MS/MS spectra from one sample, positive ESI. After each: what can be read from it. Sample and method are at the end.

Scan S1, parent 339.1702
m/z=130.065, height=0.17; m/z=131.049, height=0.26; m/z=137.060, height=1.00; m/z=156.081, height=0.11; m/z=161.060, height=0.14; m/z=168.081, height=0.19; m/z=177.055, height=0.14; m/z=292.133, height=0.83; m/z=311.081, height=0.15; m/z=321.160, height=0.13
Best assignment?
C20H23N2O3+; most likely C20H22N2O3 as [M+H]+. No structure assigned. (p = 0.88). CE 27.5.
Peak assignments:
321.160: C20H21N2O2+ (H2O lost)
292.133: C19H18NO2+ (CH5NO lost)
177.055: C10H9O3+
168.081: C12H10N+
161.060: C10H9O2+
156.081: C11H10N+
137.060: C8H9O2+
131.049: C9H7O+
130.065: C9H8N+

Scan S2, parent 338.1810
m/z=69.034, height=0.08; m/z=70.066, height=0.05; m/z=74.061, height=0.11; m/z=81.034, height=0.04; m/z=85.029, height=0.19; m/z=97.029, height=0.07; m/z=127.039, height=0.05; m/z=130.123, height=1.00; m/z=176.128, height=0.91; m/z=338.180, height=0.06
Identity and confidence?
C14H28NO8+; most likely C14H27NO8 as [M+H]+. No structure assigned. (p = 0.97). CE 27.5.
Peak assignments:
338.180: C14H28NO8+ (precursor)
176.128: C8H18NO3+
130.123: C7H16NO+
127.039: C6H7O3+
97.029: C5H5O2+
85.029: C4H5O2+
81.034: C5H5O+
74.061: C3H8NO+
70.066: C4H8N+
69.034: C4H5O+

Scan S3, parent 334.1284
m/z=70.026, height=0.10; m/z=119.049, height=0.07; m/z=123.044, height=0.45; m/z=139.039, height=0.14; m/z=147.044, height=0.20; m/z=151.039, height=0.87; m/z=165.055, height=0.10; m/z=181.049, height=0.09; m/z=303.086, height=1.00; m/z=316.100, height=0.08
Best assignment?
The ion is C17H20NO6+. (p = 1.00). CE 27.5.
Peak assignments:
303.086: C16H15O6+ (CH5N lost)
181.049: C9H9O4+
165.055: C9H9O3+
151.039: C8H7O3+
147.044: C9H7O2+
139.039: C7H7O3+
123.044: C7H7O2+
119.049: C8H7O+

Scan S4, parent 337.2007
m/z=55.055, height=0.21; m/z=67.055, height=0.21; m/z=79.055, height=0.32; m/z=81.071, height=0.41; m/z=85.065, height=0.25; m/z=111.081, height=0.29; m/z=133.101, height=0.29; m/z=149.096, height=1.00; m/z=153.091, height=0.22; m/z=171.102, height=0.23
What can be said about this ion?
C19H29O5+; most likely C19H28O5 as [M+H]+. No structure assigned. (p = 0.93). CE 27.5.
Peak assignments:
171.102: C9H15O3+
153.091: C9H13O2+
149.096: C10H13O+
133.101: C10H13+
111.081: C7H11O+
85.065: C5H9O+
81.071: C6H9+
79.055: C6H7+
67.055: C5H7+
55.055: C4H7+

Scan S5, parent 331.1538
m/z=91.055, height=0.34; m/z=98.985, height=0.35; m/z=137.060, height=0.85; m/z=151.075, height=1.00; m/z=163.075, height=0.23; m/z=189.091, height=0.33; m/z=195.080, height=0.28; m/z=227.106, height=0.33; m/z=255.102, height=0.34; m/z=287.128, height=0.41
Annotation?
The ion is C19H23O5+. (p = 1.00). CE 27.5.
Peak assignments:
287.128: C17H19O4+ (C2H4O lost)
255.102: C16H15O3+ (C3H8O2 lost)
227.106: C15H15O2+
195.080: C14H11O+
189.091: C12H13O2+
163.075: C10H11O2+
151.075: C9H11O2+
137.060: C8H9O2+
91.055: C7H7+

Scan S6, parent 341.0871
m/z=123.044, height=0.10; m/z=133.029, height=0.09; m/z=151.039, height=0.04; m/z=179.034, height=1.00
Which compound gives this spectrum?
C15H16O9, seen as [M+H]+. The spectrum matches Esculin, O=c1ccc2cc(OC3OC(CO)C(O)C(O)C3O)c(O)cc2o1 (MSI level 2). Alternative with the same formula: Cichoriin (O=c1ccc2cc(O)c(OC3OC(CO)C(O)C(O)C3O)cc2o1). Belongs to Phenylpropanoids and polyketides / Coumarins and derivatives. CE 27.5.
Peak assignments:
179.034: C9H7O4+
151.039: C8H7O3+
133.029: C8H5O2+
123.044: C7H7O2+

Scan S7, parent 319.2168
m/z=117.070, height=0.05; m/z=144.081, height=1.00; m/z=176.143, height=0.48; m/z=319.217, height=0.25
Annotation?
The ion is C22H27N2+. (p = 1.00). CE 27.5.
Peak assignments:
319.217: C22H27N2+ (precursor)
176.143: C12H18N+
144.081: C10H10N+
117.070: C9H9+

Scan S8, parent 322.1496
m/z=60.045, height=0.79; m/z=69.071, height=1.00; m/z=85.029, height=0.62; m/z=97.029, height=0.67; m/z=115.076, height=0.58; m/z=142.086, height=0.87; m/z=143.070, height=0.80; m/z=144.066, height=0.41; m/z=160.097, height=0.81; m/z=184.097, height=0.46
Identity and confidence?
C13H24NO8+; most likely C13H23NO8 as [M+H]+. No structure assigned. (p = 0.97). CE 27.5.
Peak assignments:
184.097: C9H14NO3+
160.097: C7H14NO3+
144.066: C6H10NO3+
143.070: C7H11O3+
142.086: C7H12NO2+
115.076: C6H11O2+
97.029: C5H5O2+
85.029: C4H5O2+
69.071: C5H9+
60.045: C2H6NO+

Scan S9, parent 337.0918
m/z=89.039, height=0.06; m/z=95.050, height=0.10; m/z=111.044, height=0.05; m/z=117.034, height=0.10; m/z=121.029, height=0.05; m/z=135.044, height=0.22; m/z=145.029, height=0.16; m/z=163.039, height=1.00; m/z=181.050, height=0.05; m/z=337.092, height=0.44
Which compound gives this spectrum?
C16H17O8+; most likely C16H16O8 as [M+H]+. No structure assigned. Likely class: Cinnamic acids and derivatives. (p = 0.80). CE 27.5.
Ranked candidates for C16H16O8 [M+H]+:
Dactylifric acid, O=C(C=Cc1ccc(O)c(O)c1)OC1C=C(C(=O)O)CC(O)C1O, p=14%
3-Caffeoylquinic acid lactone, O=C(C=Cc1ccc(O)c(O)c1)OC1CC2(O)CC(OC2=O)C1O, p=9%
4-o-caffeoylshikimic acid, O=C(C=Cc1ccc(O)c(O)c1)OC1C(O)C=C(C(=O)O)CC1O, p=7%
O=C(C=Cc1ccc(O)c(O)c1)OC12CC(O)C(O)C(C1)OC2=O, p=5%
not listed, p=65%
Peak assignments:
337.092: C16H17O8+ (precursor)
181.050: C9H9O4+
163.039: C9H7O3+
145.029: C9H5O2+
135.044: C8H7O2+
121.029: C7H5O2+
117.034: C8H5O+
111.044: C6H7O2+
95.050: C6H7O+
89.039: C7H5+

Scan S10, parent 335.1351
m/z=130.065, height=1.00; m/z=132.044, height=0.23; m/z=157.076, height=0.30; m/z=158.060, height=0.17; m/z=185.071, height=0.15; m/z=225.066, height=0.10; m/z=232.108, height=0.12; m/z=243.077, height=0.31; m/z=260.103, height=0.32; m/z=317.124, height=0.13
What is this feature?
C15H19N4O5+; most likely C15H18N4O5 as [M+H]+. No structure assigned. (p = 0.74). CE 27.5.
Peak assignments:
317.124: C15H17N4O4+ (H2O lost)
260.103: C13H14N3O3+ (C2H5NO2 lost)
243.077: C13H11N2O3+ (C2H8N2O2 lost)
232.108: C12H14N3O2+
225.066: C13H9N2O2+
185.071: C11H9N2O+
158.060: C10H8NO+
157.076: C10H9N2+
132.044: C8H6NO+
130.065: C9H8N+

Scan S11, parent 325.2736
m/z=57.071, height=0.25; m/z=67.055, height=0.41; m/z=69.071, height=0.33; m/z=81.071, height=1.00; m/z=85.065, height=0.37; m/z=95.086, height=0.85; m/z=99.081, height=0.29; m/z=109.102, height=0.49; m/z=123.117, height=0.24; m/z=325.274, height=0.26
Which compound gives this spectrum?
The ion is C20H37O3+. (p = 0.99). CE 27.5.
Peak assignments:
325.274: C20H37O3+ (precursor)
123.117: C9H15+
109.102: C8H13+
99.081: C6H11O+
95.086: C7H11+
85.065: C5H9O+
81.071: C6H9+
69.071: C5H9+
67.055: C5H7+
57.071: C4H9+

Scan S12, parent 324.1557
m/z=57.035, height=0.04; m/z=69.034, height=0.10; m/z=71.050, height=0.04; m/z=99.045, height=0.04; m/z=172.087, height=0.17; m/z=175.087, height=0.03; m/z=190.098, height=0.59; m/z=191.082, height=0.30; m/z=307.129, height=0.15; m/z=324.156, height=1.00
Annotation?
C15H22N3O5+; most likely C15H21N3O5 as [M+H]+. No structure assigned. (p = 0.81). CE 27.5.
Peak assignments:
324.156: C15H22N3O5+ (precursor)
307.129: C15H19N2O5+ (NH3 lost)
191.082: C10H11N2O2+
190.098: C10H12N3O+
175.087: C10H11N2O+
172.087: C10H10N3+
99.045: C5H7O2+
71.050: C4H7O+
69.034: C4H5O+
57.035: C3H5O+

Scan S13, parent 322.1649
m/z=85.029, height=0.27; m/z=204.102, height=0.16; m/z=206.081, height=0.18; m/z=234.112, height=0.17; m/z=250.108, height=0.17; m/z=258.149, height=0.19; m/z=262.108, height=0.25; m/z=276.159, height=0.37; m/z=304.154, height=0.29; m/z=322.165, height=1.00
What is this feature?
The ion is C17H24NO5+. Likely class: Carboxylic acids and derivatives. (p = 0.99). CE 27.5.
Peak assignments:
322.165: C17H24NO5+ (precursor)
304.154: C17H22NO4+ (H2O lost)
276.159: C16H22NO3+ (CH2O2 lost)
262.108: C14H16NO4+ (C3H8O lost)
258.149: C16H20NO2+ (CH2O2 + H2O lost)
250.108: C13H16NO4+ (C4H8O lost)
234.112: C13H16NO3+ (C4H8O2 lost)
206.081: C11H12NO3+
204.102: C12H14NO2+
85.029: C4H5O2+

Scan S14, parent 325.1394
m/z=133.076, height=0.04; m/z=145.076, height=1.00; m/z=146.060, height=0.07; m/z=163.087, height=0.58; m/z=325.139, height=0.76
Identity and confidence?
C15H21N2O6+; most likely C15H20N2O6 as [M+H]+. No structure assigned. Likely class: Organooxygen compounds. (p = 0.99). CE 27.5.
Ranked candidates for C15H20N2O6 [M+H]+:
Cc1ccc2nc(COC3OC(CO)C(O)C(O)C3O)[nH]c2c1 (in silico), p=14%
not listed, p=86%
Peak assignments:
325.139: C15H21N2O6+ (precursor)
163.087: C9H11N2O+
146.060: C9H8NO+
145.076: C9H9N2+
133.076: C8H9N2+

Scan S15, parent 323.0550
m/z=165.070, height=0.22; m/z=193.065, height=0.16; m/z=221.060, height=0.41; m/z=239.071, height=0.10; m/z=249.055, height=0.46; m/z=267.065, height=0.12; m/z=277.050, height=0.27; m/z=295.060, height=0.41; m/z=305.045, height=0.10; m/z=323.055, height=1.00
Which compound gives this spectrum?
C18H11O6+; most likely C18H10O6 as [M+H]+. No structure assigned. (p = 0.91). CE 27.5.
Peak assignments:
323.055: C18H11O6+ (precursor)
295.060: C17H11O5+ (CO lost)
277.050: C17H9O4+ (CH2O2 lost)
267.065: C16H11O4+ (C2O2 lost)
249.055: C16H9O3+ (C2H2O3 lost)
239.071: C15H11O3+ (C3O3 lost)
221.060: C15H9O2+
193.065: C14H9O+

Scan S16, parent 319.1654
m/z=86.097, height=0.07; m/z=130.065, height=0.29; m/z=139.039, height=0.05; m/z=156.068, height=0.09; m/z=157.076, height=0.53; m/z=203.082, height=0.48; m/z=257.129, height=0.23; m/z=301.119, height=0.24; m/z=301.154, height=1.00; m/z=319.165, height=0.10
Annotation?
C17H23N2O4+; most likely C17H22N2O4 as [M+H]+. No structure assigned. (p = 0.77). CE 27.5.
Peak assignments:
319.165: C17H23N2O4+ (precursor)
301.154: C17H21N2O3+ (H2O lost)
257.129: C15H17N2O2+ (C2H6O2 lost)
203.082: C11H11N2O2+
157.076: C10H9N2+
139.039: C7H7O3+
130.065: C9H8N+
86.097: C5H12N+

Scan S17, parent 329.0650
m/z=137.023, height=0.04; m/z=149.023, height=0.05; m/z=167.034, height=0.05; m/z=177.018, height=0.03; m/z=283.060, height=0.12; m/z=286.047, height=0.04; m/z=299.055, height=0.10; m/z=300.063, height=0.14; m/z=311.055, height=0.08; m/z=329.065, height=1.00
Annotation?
C17H13O7+; most likely C17H12O7 as [M+H]+. No structure assigned. (p = 0.97). CE 27.5.
Peak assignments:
329.065: C17H13O7+ (precursor)
311.055: C17H11O6+ (H2O lost)
300.063: C16H12O6+•
299.055: C16H11O6+ (CH2O lost)
286.047: C15H10O6+•
283.060: C16H11O5+ (CH2O2 lost)
177.018: C9H5O4+
167.034: C8H7O4+
149.023: C8H5O3+
137.023: C7H5O3+

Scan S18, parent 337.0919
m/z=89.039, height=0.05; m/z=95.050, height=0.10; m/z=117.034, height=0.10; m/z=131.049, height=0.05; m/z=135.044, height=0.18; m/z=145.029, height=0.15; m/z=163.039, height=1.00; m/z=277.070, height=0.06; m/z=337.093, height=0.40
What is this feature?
The ion is C16H17O8+. Likely class: Cinnamic acids and derivatives. (p = 1.00). CE 27.5.
Peak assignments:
337.093: C16H17O8+ (precursor)
277.070: C14H13O6+ (C2H4O2 lost)
163.039: C9H7O3+
145.029: C9H5O2+
135.044: C8H7O2+
131.049: C9H7O+
117.034: C8H5O+
95.050: C6H7O+
89.039: C7H5+

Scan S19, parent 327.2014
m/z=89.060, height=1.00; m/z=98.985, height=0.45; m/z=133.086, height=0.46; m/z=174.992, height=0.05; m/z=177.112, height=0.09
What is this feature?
heptaethylene glycol, OCCOCCOCCOCCOCCOCCOCCO; C14H30O8, [M+H]+. No standard was run. Likely class: Organooxygen compounds. (p = 0.96). CE 27.5.
Ranked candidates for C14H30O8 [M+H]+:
heptaethylene glycol, OCCOCCOCCOCCOCCOCCOCCO, p=96%
not listed, p=4%
Peak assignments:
177.112: C8H17O4+
133.086: C6H13O3+
89.060: C4H9O2+

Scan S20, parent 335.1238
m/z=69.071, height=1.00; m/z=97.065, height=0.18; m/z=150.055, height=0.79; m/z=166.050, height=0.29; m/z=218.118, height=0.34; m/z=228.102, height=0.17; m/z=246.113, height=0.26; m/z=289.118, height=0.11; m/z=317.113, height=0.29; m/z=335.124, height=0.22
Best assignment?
The ion is C16H19N2O6+. (p = 0.95). CE 27.5.
Peak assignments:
335.124: C16H19N2O6+ (precursor)
317.113: C16H17N2O5+ (H2O lost)
289.118: C15H17N2O4+ (CH2O2 lost)
246.113: C14H16NO3+ (C2H3NO3 lost)
228.102: C14H14NO2+
218.118: C13H16NO2+
166.050: C8H8NO3+
150.055: C8H8NO2+
97.065: C6H9O+
69.071: C5H9+

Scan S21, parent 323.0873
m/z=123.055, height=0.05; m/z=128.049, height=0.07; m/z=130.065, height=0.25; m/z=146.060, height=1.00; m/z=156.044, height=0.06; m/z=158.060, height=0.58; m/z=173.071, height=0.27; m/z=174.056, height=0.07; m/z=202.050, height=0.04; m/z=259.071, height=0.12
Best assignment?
Formula C14H14N2O7 ([M+H]+), rings plus double bonds: 9. No structure assigned. CE 27.5.
Peak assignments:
259.071: C13H11N2O4+ (CH2O2 + H2O lost)
202.050: C11H8NO3+
174.056: C10H8NO2+
173.071: C10H9N2O+
158.060: C10H8NO+
156.044: C10H6NO+
146.060: C9H8NO+
130.065: C9H8N+
128.049: C9H6N+
123.055: C6H7N2O+

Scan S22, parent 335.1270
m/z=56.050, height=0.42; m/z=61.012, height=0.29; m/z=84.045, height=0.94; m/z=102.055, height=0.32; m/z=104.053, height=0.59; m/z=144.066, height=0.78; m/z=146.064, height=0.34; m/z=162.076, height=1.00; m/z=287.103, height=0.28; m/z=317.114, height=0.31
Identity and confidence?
C13H23N2O6S+; most likely C13H22N2O6S as [M+H]+. No structure assigned. Likely class: Carboxylic acids and derivatives. (p = 0.91). CE 27.5.
Ranked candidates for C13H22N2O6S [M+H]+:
COC(=O)C(CCC(=O)O)NC(=O)C(CCSC)NC(C)=O (in silico), p=20%
not listed, p=80%
Peak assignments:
162.076: C6H12NO4+
146.064: C6H12NOS+
144.066: C6H10NO3+
104.053: C4H10NS+
102.055: C4H8NO2+
84.045: C4H6NO+
61.012: C2H5S+
56.050: C3H6N+

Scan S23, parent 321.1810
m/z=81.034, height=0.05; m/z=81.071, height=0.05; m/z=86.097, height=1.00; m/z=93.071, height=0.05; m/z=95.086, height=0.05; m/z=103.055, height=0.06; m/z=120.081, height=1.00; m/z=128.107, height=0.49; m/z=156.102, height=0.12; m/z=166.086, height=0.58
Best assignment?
C17H25N2O4+; most likely C17H24N2O4 as [M+H]+. No structure assigned. Likely class: Carboxylic acids and derivatives. (p = 1.00). CE 27.5.
Ranked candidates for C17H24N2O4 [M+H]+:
CCC(C)C(NC(C)=O)C(=O)NC(Cc1ccccc1)C(=O)O (in silico), p=11%
CC(=O)NC(CC(C)C)C(=O)NC(Cc1ccccc1)C(=O)O, p=6%
not listed, p=83%
Peak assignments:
166.086: C9H12NO2+
156.102: C8H14NO2+
128.107: C7H14NO+
120.081: C8H10N+
103.055: C8H7+
95.086: C7H11+
93.071: C7H9+
86.097: C5H12N+
81.071: C6H9+
81.034: C5H5O+

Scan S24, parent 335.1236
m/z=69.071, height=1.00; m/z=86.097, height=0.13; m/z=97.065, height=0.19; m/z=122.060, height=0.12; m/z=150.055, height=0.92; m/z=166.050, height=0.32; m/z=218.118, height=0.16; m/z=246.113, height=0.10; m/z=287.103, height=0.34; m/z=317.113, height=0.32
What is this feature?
The ion is C16H19N2O6+. (p = 0.95). CE 27.5.
Peak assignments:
317.113: C16H17N2O5+ (H2O lost)
287.103: C15H15N2O4+ (CH4O2 lost)
246.113: C14H16NO3+ (C2H3NO3 lost)
218.118: C13H16NO2+
166.050: C8H8NO3+
150.055: C8H8NO2+
122.060: C7H8NO+
97.065: C6H9O+
86.097: C5H12N+
69.071: C5H9+

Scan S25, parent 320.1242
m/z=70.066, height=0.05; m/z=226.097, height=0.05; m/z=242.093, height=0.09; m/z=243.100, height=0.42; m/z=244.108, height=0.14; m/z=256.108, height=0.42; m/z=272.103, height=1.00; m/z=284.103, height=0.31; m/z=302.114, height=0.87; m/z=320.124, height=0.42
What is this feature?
C15H18N3O5+; most likely C15H17N3O5 as [M+H]+. No structure assigned. (p = 0.91). CE 27.5.
Peak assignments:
320.124: C15H18N3O5+ (precursor)
302.114: C15H16N3O4+ (H2O lost)
284.103: C15H14N3O3+ (2 H2O lost)
272.103: C14H14N3O3+ (CH4O2 lost)
256.108: C14H14N3O2+ (CH2O2 + H2O lost)
244.108: C13H14N3O2+ (C2H4O3 lost)
243.100: C13H13N3O2+•
242.093: C13H12N3O2+ (C2H6O3 lost)
226.097: C13H12N3O+ (C2H6O4 lost)
70.066: C4H8N+

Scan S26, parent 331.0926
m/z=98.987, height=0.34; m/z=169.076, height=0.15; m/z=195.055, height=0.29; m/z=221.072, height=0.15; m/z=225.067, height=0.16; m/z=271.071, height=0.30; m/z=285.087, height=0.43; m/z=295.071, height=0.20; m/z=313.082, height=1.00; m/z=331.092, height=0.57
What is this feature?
C16H15N2O6+; most likely C16H14N2O6 as [M+H]+. No structure assigned. (p = 0.98). CE 27.5.
Peak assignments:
331.092: C16H15N2O6+ (precursor)
313.082: C16H13N2O5+ (H2O lost)
295.071: C16H11N2O4+ (2 H2O lost)
285.087: C15H13N2O4+ (CH2O2 lost)
271.071: C14H11N2O4+ (C2H4O2 lost)
225.067: C13H9N2O2+
221.072: C14H9N2O+
195.055: C12H7N2O+
169.076: C11H9N2+

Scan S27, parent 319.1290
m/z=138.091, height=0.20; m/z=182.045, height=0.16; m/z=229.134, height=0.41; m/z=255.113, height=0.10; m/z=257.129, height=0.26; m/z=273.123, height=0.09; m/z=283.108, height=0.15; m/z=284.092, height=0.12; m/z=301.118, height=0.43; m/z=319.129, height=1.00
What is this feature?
The ion is C16H19N2O5+. (p = 0.98). CE 27.5.
Peak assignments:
319.129: C16H19N2O5+ (precursor)
301.118: C16H17N2O4+ (H2O lost)
284.092: C16H14NO4+ (H2O + NH3 lost)
283.108: C16H15N2O3+ (2 H2O lost)
273.123: C15H17N2O3+ (CH2O2 lost)
257.129: C15H17N2O2+ (CH2O3 lost)
255.113: C15H15N2O2+ (CH2O2 + H2O lost)
229.134: C14H17N2O+ (C2H2O4 lost)
182.045: C8H8NO4+
138.091: C8H12NO+

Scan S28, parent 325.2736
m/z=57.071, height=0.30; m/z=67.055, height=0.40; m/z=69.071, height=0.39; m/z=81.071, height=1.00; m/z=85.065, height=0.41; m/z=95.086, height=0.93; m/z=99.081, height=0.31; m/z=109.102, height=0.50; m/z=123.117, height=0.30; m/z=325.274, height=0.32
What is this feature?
The ion is C20H37O3+. (p = 1.00). CE 27.5.
Peak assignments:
325.274: C20H37O3+ (precursor)
123.117: C9H15+
109.102: C8H13+
99.081: C6H11O+
95.086: C7H11+
85.065: C5H9O+
81.071: C6H9+
69.071: C5H9+
67.055: C5H7+
57.071: C4H9+

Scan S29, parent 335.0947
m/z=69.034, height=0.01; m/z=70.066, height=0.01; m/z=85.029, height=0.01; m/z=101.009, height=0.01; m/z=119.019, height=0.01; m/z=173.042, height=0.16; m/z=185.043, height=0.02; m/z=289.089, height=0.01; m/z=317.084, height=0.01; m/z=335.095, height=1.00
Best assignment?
C11H20NaO10+; most likely C11H20O10 as [M+Na]+. No structure assigned. (p = 0.94). CE 27.5.
Peak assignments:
335.095: C11H20NaO10+ (precursor)
289.089: C10H18NaO8+ (CH2O2 lost)
185.043: C6H10NaO5+
173.042: C5H10NaO5+
85.029: C4H5O2+
69.034: C4H5O+

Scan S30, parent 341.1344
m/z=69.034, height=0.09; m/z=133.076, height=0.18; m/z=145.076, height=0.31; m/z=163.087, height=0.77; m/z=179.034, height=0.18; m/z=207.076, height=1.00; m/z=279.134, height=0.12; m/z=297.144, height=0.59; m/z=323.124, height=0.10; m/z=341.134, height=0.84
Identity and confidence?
C15H21N2O7+; most likely C15H20N2O7 as [M+H]+. No structure assigned. (p = 0.80). CE 27.5.
Peak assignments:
341.134: C15H21N2O7+ (precursor)
323.124: C15H19N2O6+ (H2O lost)
297.144: C14H21N2O5+ (CO2 lost)
279.134: C14H19N2O4+ (CH2O3 lost)
207.076: C10H11N2O3+
179.034: C9H7O4+
163.087: C9H11N2O+
145.076: C9H9N2+
133.076: C8H9N2+
69.034: C4H5O+

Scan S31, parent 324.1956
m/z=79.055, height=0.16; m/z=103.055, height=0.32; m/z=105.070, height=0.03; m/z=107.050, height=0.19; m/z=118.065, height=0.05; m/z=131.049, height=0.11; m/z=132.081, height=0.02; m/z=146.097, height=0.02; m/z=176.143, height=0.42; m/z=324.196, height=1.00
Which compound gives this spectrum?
The ion is C21H26NO2+. (p = 0.99). CE 27.5.
Peak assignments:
324.196: C21H26NO2+ (precursor)
176.143: C12H18N+
146.097: C10H12N+
132.081: C9H10N+
131.049: C9H7O+
118.065: C8H8N+
107.050: C7H7O+
105.070: C8H9+
103.055: C8H7+
79.055: C6H7+

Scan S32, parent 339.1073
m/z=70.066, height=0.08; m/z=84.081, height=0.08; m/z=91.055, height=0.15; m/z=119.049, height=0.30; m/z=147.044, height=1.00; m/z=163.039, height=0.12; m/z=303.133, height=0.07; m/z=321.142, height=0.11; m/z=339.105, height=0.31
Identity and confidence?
C16H19O8+; most likely C16H18O8 as [M+H]+. No structure assigned. Likely class: Cinnamic acids and derivatives. (p = 0.90). CE 27.5.
Peak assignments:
339.105: C16H19O8+ (precursor)
163.039: C9H7O3+
147.044: C9H7O2+
119.049: C8H7O+
91.055: C7H7+

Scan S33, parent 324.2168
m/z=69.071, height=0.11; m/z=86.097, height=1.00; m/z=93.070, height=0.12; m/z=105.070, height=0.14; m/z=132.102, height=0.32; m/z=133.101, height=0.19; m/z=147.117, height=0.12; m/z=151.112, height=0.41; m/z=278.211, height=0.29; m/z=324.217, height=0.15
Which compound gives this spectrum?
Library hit: JA-L-Ile; C18H29NO4; [M+H]+; C(NC(=O)CC1CCC(=O)C1CC=CCC)(C(=O)O)C(C)CC. Isomers are not excluded. Class: Organic acids and derivatives > Carboxylic acids and derivatives. CE 27.5.
Peak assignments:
324.217: C18H30NO4+ (precursor)
278.211: C17H28NO2+ (CH2O2 lost)
151.112: C10H15O+
147.117: C11H15+
133.101: C10H13+
132.102: C6H14NO2+
105.070: C8H9+
93.070: C7H9+
86.097: C5H12N+
69.071: C5H9+

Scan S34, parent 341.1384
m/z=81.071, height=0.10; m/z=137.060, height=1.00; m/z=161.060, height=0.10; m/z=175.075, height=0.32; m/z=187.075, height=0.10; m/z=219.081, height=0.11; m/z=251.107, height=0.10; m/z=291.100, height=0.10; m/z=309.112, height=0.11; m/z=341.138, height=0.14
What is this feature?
The ion is C20H21O5+. (p = 1.00). CE 27.5.
Peak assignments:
341.138: C20H21O5+ (precursor)
309.112: C19H17O4+ (CH4O lost)
251.107: C17H15O2+ (C3H6O3 lost)
219.081: C16H11O+
187.075: C12H11O2+
175.075: C11H11O2+
161.060: C10H9O2+
137.060: C8H9O2+
81.071: C6H9+

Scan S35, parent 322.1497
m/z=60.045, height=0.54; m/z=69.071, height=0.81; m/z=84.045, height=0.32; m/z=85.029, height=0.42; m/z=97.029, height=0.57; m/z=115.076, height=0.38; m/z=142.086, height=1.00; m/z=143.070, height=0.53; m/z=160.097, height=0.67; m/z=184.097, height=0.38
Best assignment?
C13H24NO8+; most likely C13H23NO8 as [M+H]+. No structure assigned. (p = 0.97). CE 27.5.
Peak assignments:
184.097: C9H14NO3+
160.097: C7H14NO3+
143.070: C7H11O3+
142.086: C7H12NO2+
115.076: C6H11O2+
97.029: C5H5O2+
85.029: C4H5O2+
84.045: C4H6NO+
69.071: C5H9+
60.045: C2H6NO+

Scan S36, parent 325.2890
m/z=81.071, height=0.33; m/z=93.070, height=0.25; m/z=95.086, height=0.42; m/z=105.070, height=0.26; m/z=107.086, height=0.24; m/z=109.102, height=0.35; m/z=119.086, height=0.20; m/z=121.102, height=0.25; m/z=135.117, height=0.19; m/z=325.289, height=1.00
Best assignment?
The ion is C24H37+. (p = 0.94). CE 27.5.
Peak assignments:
325.289: C24H37+ (precursor)
135.117: C10H15+
121.102: C9H13+
119.086: C9H11+
109.102: C8H13+
107.086: C8H11+
105.070: C8H9+
95.086: C7H11+
93.070: C7H9+
81.071: C6H9+

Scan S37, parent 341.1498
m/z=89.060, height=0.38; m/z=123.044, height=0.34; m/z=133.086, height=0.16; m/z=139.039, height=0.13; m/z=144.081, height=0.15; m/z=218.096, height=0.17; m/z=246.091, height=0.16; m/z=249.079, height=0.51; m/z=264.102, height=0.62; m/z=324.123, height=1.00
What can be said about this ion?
Tentative composition C19H21N2O4+. (p = 0.59). CE 27.5.
Peak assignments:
324.123: C19H18NO4+ (NH3 lost)
264.102: C17H14NO2+ (C2H7NO2 lost)
249.079: C16H11NO2+•
246.091: C17H12NO+ (C2H9NO3 lost)
218.096: C16H12N+
144.081: C10H10N+
139.039: C7H7O3+
123.044: C7H7O2+

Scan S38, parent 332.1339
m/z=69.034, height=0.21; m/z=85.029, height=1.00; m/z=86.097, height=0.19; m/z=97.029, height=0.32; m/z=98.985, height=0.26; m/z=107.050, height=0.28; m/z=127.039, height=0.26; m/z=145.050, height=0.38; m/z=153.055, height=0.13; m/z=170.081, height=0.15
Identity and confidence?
C14H22NO8+; most likely C14H18O8 as [M+NH4]+. No structure assigned. Likely class: Organooxygen compounds. (p = 0.95). CE 27.5.
Ranked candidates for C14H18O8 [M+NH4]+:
O=C(O)Cc1ccc(OC2OC(CO)C(O)C(O)C2O)cc1, p=24%
O=C(Cc1ccc(O)cc1)OC1OC(CO)C(O)C(O)C1O (in silico), p=5%
2-Hydroxyphenylacetic acid O-b-glucoside, O=C(O)Cc1ccccc1OC1OC(CO)C(O)C(O)C1O, p=4%
Mandelic acid O-Glucopyranoside, O=C(O)C(OC1OC(CO)C(O)C(O)C1O)c1ccccc1, p=4%
not listed, p=63%
Peak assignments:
170.081: C8H12NO3+
153.055: C8H9O3+
145.050: C6H9O4+
127.039: C6H7O3+
107.050: C7H7O+
97.029: C5H5O2+
85.029: C4H5O2+
69.034: C4H5O+

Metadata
Organism listed for the study: Tamarindus indica
MS platform: Q Exactive
Title: Reference metabolome of Tamarindus indica, several tissues, redundant spectra removed
